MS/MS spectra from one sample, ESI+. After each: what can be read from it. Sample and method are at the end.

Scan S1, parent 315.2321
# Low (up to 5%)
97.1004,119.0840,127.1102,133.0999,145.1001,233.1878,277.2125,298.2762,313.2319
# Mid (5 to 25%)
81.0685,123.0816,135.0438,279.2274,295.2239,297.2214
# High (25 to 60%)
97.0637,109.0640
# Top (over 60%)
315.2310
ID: Ion formula C21H31O2+; adduct and structure open. Class: Steroids and steroid derivatives. Confidence 1.00. RT = 4.4 min.
Possible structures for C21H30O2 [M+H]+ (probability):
  progesterone, CC(=O)C1CCC2C3CCC4=CC(=O)CCC4(C)C3CCC12C, p=11%
  CCC12CCC3C(CCC4=CC(=O)CCC43C)C1C=CCC2O, p=9%
  CCC1CC(=O)C2(C)CCC3C(CCC4=CC(=O)CCC43C)C12, p=6%
  CC1C=CC2C3CCC4=CC(=O)CCC4(C)C3CCC2(C)C1O, p=6%
  none of these, p=68%
Annotated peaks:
  m/z 81.0685 C6H9+
  m/z 97.0637 C6H9O+
  m/z 97.1004 C7H13+
  m/z 109.0640 C7H9O+
  m/z 119.0840 C9H11+
  m/z 133.0999 C10H13+
  m/z 135.0438 C8H7O2+
  m/z 145.1001 C11H13+
  m/z 315.2310 C21H31O2+ precursor

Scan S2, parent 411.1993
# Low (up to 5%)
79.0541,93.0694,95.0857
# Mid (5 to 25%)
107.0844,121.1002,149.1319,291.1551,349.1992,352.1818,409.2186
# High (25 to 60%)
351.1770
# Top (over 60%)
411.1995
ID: Ion C19H32NaO8+, likely [M+Na]+ of C19H32O8; structure open. Class: Carboxylic acids and derivatives. Confidence 0.97. RT = 4.0 min.
Annotated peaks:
  m/z 79.0541 C6H7+
  m/z 93.0694 C7H9+
  m/z 95.0857 C7H11+
  m/z 107.0844 C8H11+
  m/z 121.1002 C9H13+
  m/z 149.1319 C11H17+
  m/z 291.1551 C15H24NaO4+
  m/z 351.1770 C17H28NaO6+ loss of C2H4O2
  m/z 411.1995 C19H32NaO8+ precursor

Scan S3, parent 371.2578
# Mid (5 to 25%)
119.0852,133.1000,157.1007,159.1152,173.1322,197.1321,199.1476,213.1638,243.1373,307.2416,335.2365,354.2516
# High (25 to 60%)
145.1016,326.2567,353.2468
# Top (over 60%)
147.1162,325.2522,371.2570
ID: Ion formula C24H35O3+; adduct and structure open. Class: Steroids and steroid derivatives. Confidence 1.00. RT = 4.0 min.
Annotated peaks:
  m/z 119.0852 C9H11+
  m/z 133.1000 C10H13+
  m/z 147.1162 C11H15+
  m/z 157.1007 C12H13+
  m/z 159.1152 C12H15+
  m/z 173.1322 C13H17+
  m/z 197.1321 C15H17+
  m/z 199.1476 C15H19+
  m/z 213.1638 C16H21+
  m/z 243.1373 C16H19O2+
  m/z 307.2416 C23H31+ loss of CH2O2 + H2O
  m/z 325.2522 C23H33O+ loss of CH2O2
  m/z 335.2365 C24H31O+ loss of 2 H2O
  m/z 353.2468 C24H33O2+ loss of H2O
  m/z 371.2570 C24H35O3+ precursor

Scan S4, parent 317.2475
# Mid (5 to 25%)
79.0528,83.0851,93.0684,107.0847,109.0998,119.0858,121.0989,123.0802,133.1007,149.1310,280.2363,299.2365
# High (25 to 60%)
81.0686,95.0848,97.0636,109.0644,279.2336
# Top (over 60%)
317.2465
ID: Ion formula C21H33O2+; adduct and structure open. Confidence 1.00. RT = 4.1 min.
Possible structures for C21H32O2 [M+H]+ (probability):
  20-hydroxypregn-4-en-3-one, CC(O)C1CCC2C3CCC4=CC(=O)CCC4(C)C3CCC12C, p=25%
  Calusterone, CC1CC2=CC(=O)CCC2(C)C2CCC3(C)C(CCC3(C)O)C12, p=10%
  CCC1(O)CCC2C3CCC4CC(=O)C=CC4(C)C3CCC21C, p=8%
  none of these, p=57%
Annotated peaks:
  m/z 81.0686 C6H9+
  m/z 83.0851 C6H11+
  m/z 95.0848 C7H11+
  m/z 97.0636 C6H9O+
  m/z 107.0847 C8H11+
  m/z 109.0644 C7H9O+
  m/z 109.0998 C8H13+
  m/z 119.0858 C9H11+
  m/z 123.0802 C8H11O+
  m/z 133.1007 C10H13+
  m/z 149.1310 C11H17+
  m/z 299.2365 C21H31O+ loss of H2O
  m/z 317.2465 C21H33O2+ precursor

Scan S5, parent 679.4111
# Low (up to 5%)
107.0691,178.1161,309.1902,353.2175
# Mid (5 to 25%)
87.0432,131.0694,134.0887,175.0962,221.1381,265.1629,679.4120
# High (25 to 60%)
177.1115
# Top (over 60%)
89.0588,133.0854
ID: Ion formula C30H63O16+; adduct and structure open. Class: Organooxygen compounds. Confidence 0.98. RT = 2.7 min.
Annotated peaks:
  m/z 87.0432 C4H7O2+
  m/z 89.0588 C4H9O2+
  m/z 107.0691 C4H11O3+
  m/z 131.0694 C6H11O3+
  m/z 133.0854 C6H13O3+
  m/z 175.0962 C8H15O4+
  m/z 177.1115 C8H17O4+
  m/z 221.1381 C10H21O5+
  m/z 265.1629 C12H25O6+
  m/z 309.1902 C14H29O7+
  m/z 679.4120 C30H63O16+ precursor

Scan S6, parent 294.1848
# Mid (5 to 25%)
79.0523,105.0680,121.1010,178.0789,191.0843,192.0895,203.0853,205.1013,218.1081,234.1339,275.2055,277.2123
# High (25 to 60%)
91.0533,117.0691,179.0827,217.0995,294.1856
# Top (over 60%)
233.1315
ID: Ion formula C20H24NO+; adduct and structure open. Class: Dibenzocycloheptenes. Confidence 0.99. RT = 3.4 min.
Annotated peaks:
  m/z 91.0533 C7H7+
  m/z 117.0691 C9H9+
  m/z 121.1010 C9H13+
  m/z 191.0843 C15H11+
  m/z 205.1013 C16H13+ loss of C4H11NO
  m/z 217.0995 C17H13+ loss of C3H11NO
  m/z 218.1081 C17H14+•
  m/z 233.1315 C18H17+ loss of C2H7NO
  m/z 294.1856 C20H24NO+ precursor

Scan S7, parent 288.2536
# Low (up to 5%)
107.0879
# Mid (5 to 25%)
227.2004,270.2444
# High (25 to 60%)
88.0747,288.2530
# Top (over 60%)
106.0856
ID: Lauryl diethanolamide, CCCCCCCCCCCC(=O)N(CCO)CCO or a close isomer (C16H33NO3, [M+H]+). Class: Fatty Acyls. Confidence 0.99. RT = 4.1 min.
Possible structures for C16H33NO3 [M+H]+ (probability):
  Lauryl diethanolamide, CCCCCCCCCCCC(=O)N(CCO)CCO, p=16%
  none of these, p=84%
Annotated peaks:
  m/z 88.0747 C4H10NO+
  m/z 106.0856 C4H12NO2+
  m/z 227.2004 C14H27O2+ loss of C2H7NO
  m/z 288.2530 C16H34NO3+ precursor

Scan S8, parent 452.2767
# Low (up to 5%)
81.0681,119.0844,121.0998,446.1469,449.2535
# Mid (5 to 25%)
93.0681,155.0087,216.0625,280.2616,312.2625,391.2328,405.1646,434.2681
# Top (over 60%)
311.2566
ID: lysophosphatidylethanolamine; LPE 16:1; C21H42NO7P; [M+H]+. Double-bond position and branching are not determined. RT = 4.4 min.
Annotated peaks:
  m/z 119.0844 C9H11+
  m/z 121.0998 C9H13+
  m/z 155.0087 C3H8O5P+
  m/z 216.0625 C5H15NO6P+
  m/z 280.2616 C18H34NO+
  m/z 311.2566 C19H35O3+

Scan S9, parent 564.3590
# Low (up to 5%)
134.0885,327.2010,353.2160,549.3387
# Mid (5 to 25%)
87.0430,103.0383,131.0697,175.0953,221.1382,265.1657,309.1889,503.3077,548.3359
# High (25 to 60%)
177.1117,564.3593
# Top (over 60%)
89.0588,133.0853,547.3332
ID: dodecaethylene glycol, OCCOCCOCCOCCOCCOCCOCCOCCOCCOCCOCCOCCO; C24H50O13, [M+NH4]+. No standard was run. Class: Organooxygen compounds. Confidence 0.97. RT = 2.6 min.
Possible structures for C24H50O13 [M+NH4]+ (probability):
  dodecaethylene glycol, OCCOCCOCCOCCOCCOCCOCCOCCOCCOCCOCCOCCO, p=97%
  none of these, p=3%
Annotated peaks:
  m/z 87.0430 C4H7O2+
  m/z 89.0588 C4H9O2+
  m/z 103.0383 C4H7O3+
  m/z 131.0697 C6H11O3+
  m/z 133.0853 C6H13O3+
  m/z 175.0953 C8H15O4+
  m/z 177.1117 C8H17O4+
  m/z 221.1382 C10H21O5+
  m/z 309.1889 C14H29O7+
  m/z 327.2010 C14H31O8+
  m/z 564.3593 C24H54NO13+ precursor

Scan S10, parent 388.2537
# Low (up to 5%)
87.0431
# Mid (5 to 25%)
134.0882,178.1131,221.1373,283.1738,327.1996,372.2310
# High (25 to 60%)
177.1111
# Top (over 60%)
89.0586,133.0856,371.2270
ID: Octaethylene glycol, OCCOCCOCCOCCOCCOCCOCCOCCO; C16H34O9, [M+NH4]+. No standard was run. Class: Organooxygen compounds. Confidence 0.90. RT = 2.4 min.
Possible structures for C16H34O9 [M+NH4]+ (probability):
  Octaethylene glycol, OCCOCCOCCOCCOCCOCCOCCOCCO, p=90%
  none of these, p=10%
Annotated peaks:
  m/z 87.0431 C4H7O2+
  m/z 89.0586 C4H9O2+
  m/z 133.0856 C6H13O3+
  m/z 177.1111 C8H17O4+
  m/z 283.1738 C12H27O7+
  m/z 327.1996 C14H31O8+ loss of C2H7NO
  m/z 371.2270 C16H35O9+ loss of NH3

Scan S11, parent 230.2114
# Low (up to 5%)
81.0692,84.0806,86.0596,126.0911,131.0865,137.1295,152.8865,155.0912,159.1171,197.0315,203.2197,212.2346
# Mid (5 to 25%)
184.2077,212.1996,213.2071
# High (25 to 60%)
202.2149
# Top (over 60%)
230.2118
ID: Ion C13H28NO2+, likely [M+H]+ of C13H27NO2; structure open. Confidence 0.94. RT = 4.0 min.
Annotated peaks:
  m/z 81.0692 C6H9+
  m/z 84.0806 C5H10N+
  m/z 86.0596 C4H8NO+
  m/z 126.0911 C7H12NO+
  m/z 202.2149 C12H28NO+ loss of CO
  m/z 212.1996 C13H26NO+ loss of H2O
  m/z 230.2118 C13H28NO2+ precursor

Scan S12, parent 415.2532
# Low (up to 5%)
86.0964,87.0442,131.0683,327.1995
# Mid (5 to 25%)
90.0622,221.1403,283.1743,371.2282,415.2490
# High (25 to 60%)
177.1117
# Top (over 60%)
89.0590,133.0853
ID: Ion formula C18H39O10+; adduct and structure open. Class: Organooxygen compounds. Possibly formed in the source. Confidence 0.99. RT = 0.7 min.
Annotated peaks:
  m/z 87.0442 C4H7O2+
  m/z 89.0590 C4H9O2+
  m/z 133.0853 C6H13O3+
  m/z 177.1117 C8H17O4+
  m/z 283.1743 C12H27O7+
  m/z 327.1995 C14H31O8+ loss of C4H8O2
  m/z 415.2490 C18H39O10+ precursor

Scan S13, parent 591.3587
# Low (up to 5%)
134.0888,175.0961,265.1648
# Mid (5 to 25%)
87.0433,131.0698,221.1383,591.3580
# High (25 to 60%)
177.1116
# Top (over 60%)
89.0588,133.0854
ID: [M+H]+, C26H54O14, OCCOCCOCCOCCOCCOCCOCCOCCOCCOCCOCCOCCOCCO, HO-PEG13-OH [level 2]. RT = 2.6 min.
Annotated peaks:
  m/z 87.0433 C4H7O2+
  m/z 89.0588 C4H9O2+
  m/z 131.0698 C6H11O3+
  m/z 133.0854 C6H13O3+
  m/z 175.0961 C8H15O4+
  m/z 177.1116 C8H17O4+
  m/z 221.1383 C10H21O5+
  m/z 591.3580 C26H55O14+ precursor

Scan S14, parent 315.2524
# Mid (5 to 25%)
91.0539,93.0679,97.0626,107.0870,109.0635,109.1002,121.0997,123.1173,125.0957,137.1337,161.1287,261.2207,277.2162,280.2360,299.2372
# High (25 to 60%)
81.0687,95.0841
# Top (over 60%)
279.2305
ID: Ion formula C18H35O4+; adduct and structure open. Confidence 0.99. RT = 4.1 min.
Annotated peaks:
  m/z 81.0687 C6H9+
  m/z 91.0539 C7H7+
  m/z 109.0635 C7H9O+
  m/z 109.1002 C8H13+
  m/z 121.0997 C9H13+
  m/z 125.0957 C8H13O+
  m/z 261.2207 C18H29O+ loss of 3 H2O
  m/z 279.2305 C18H31O2+ loss of 2 H2O

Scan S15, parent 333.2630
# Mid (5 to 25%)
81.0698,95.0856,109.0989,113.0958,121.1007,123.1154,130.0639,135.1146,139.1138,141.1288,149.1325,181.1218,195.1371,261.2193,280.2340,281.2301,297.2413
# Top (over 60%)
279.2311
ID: Ion C18H37O5+, likely [M+H]+ of C18H36O5; structure open. Class: Fatty Acyls. Confidence 0.91. RT = 3.3 min.
Annotated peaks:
  m/z 81.0698 C6H9+
  m/z 95.0856 C7H11+
  m/z 113.0958 C7H13O+
  m/z 121.1007 C9H13+
  m/z 123.1154 C9H15+
  m/z 149.1325 C11H17+
  m/z 181.1218 C11H17O2+
  m/z 261.2193 C18H29O+ loss of H8O4
  m/z 279.2311 C18H31O2+ loss of 3 H2O
  m/z 297.2413 C18H33O3+ loss of 2 H2O

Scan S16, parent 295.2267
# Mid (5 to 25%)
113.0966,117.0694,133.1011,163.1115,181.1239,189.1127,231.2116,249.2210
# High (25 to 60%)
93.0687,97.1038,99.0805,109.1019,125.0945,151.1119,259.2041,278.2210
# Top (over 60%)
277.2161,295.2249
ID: Ion formula C18H31O3+; adduct and structure open. Confidence 1.00. RT = 3.2 min.
Annotated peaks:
  m/z 93.0687 C7H9+
  m/z 99.0805 C6H11O+
  m/z 117.0694 C9H9+
  m/z 133.1011 C10H13+
  m/z 151.1119 C10H15O+
  m/z 163.1115 C11H15O+
  m/z 249.2210 C17H29O+ loss of CH2O2
  m/z 259.2041 C18H27O+ loss of 2 H2O
  m/z 277.2161 C18H29O2+ loss of H2O
  m/z 295.2249 C18H31O3+ precursor

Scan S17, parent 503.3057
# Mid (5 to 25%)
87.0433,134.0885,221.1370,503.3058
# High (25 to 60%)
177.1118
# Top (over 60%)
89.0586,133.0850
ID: Neutral formula C22H46O12 ([M+H]+); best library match undecaethylene glycol, SMILES OCCOCCOCCOCCOCCOCCOCCOCCOCCOCCOCCO. RT = 2.4 min.
Annotated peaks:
  m/z 87.0433 C4H7O2+
  m/z 89.0586 C4H9O2+
  m/z 133.0850 C6H13O3+
  m/z 177.1118 C8H17O4+
  m/z 221.1370 C10H21O5+
  m/z 503.3058 C22H47O12+ precursor

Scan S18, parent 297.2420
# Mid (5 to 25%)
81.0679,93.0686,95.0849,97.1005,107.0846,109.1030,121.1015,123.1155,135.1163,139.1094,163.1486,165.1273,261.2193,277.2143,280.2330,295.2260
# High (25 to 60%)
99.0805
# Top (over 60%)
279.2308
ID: Ion formula C18H33O3+; adduct and structure open. Confidence 1.00. RT = 4.1 min.
Annotated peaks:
  m/z 93.0686 C7H9+
  m/z 95.0849 C7H11+
  m/z 97.1005 C7H13+
  m/z 99.0805 C6H11O+
  m/z 107.0846 C8H11+
  m/z 121.1015 C9H13+
  m/z 123.1155 C9H15+
  m/z 135.1163 C10H15+
  m/z 165.1273 C11H17O+
  m/z 261.2193 C18H29O+ loss of 2 H2O
  m/z 279.2308 C18H31O2+ loss of H2O

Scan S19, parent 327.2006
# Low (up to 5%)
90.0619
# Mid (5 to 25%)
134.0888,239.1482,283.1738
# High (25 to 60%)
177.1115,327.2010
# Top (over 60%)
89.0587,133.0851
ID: Ion formula C14H31O8+; adduct and structure open. Class: Organooxygen compounds. Possibly formed in the source. Confidence 1.00. RT = 2.4 min.
Annotated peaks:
  m/z 89.0587 C4H9O2+
  m/z 133.0851 C6H13O3+
  m/z 177.1115 C8H17O4+
  m/z 239.1482 C10H23O6+ loss of C4H8O2
  m/z 283.1738 C12H27O7+ loss of C2H4O
  m/z 327.2010 C14H31O8+ precursor

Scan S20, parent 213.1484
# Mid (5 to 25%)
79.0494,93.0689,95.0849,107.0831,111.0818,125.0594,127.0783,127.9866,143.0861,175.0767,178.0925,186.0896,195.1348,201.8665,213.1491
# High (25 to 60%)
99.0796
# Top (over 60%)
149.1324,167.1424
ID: Ion formula C12H21O3+; adduct and structure open. Confidence 1.00. RT = 3.4 min.
Annotated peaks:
  m/z 93.0689 C7H9+
  m/z 95.0849 C7H11+
  m/z 99.0796 C6H11O+
  m/z 125.0594 C7H9O2+ loss of C5H12O
  m/z 149.1324 C11H17+ loss of CH2O2 + H2O
  m/z 167.1424 C11H19O+ loss of CH2O2
  m/z 213.1491 C12H21O3+ precursor

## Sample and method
Organism: Homo sapiens
MS platform: maXis
Material: feces (swab extract)
Extract: 90% ethanol
Data set: AMG 500 09202016
Repository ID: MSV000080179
